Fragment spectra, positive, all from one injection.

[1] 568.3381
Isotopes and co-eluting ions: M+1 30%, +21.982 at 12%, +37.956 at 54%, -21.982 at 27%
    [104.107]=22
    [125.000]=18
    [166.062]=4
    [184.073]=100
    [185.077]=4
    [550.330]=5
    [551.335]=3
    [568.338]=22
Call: lysophosphatidylcholine; LPC 22:6; C30H50NO7P; [M+H]+. Double-bond position and branching are not determined. Retention 265 s. Collision energy 15.
Peaks:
m/z 104.107 C5H14NO+
m/z 125.000 C2H6O4P+
m/z 184.073 C5H15NO4P+
m/z 550.330 C30H49NO6P+
m/z 568.338 C30H51NO7P+ precursor

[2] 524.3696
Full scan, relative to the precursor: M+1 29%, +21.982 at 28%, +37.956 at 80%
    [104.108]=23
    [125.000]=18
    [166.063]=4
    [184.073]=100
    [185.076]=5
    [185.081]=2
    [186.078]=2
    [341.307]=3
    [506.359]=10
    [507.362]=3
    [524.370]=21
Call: LPC 18:0, C26H54NO7P, [M+H]+; lysophosphatidylcholine by its class-specific fragments. Retention 269 s. Collision energy 15.
Peaks:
m/z 104.108 C5H14NO+
m/z 125.000 C2H6O4P+
m/z 184.073 C5H15NO4P+
m/z 524.370 C26H55NO7P+ precursor

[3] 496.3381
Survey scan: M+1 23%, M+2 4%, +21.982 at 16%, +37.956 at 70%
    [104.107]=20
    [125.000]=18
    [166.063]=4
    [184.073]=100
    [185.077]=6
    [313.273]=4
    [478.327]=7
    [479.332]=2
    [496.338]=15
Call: lysophosphatidylcholine; LPC 16:0; C24H50NO7P; [M+H]+. Retention 272 s. Collision energy 15.
Peaks:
m/z 104.107 C5H14NO+
m/z 125.000 C2H6O4P+
m/z 166.063 C5H13NO3P+
m/z 184.073 C5H15NO4P+
m/z 496.338 C24H51NO7P+ precursor

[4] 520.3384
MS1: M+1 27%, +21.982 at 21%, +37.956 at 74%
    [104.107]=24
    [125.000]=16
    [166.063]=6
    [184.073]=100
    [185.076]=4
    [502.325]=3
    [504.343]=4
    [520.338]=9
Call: Fragments are those of a lysophosphatidylcholine. Mass fits LPC 18:2, C26H50NO7P, as [M+H]+. Retention 276 s. Collision energy 15.
Peaks:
m/z 104.107 C5H14NO+
m/z 125.000 C2H6O4P+
m/z 166.063 C5H13NO3P+
m/z 184.073 C5H15NO4P+
m/z 520.338 C26H51NO7P+ precursor

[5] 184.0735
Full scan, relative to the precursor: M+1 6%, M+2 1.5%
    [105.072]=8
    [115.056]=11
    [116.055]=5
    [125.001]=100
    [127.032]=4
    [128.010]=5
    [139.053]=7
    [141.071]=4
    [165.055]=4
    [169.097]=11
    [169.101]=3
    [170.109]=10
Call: Composition C5H15NO4P+; not identified further. Possibly formed in the source. Retention 279 s. Collision energy 15.
Peaks:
m/z 125.001 C2H6O4P+
m/z 139.053 C4H12O3P+

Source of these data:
Instrument: Waters SYNAPT G2-S
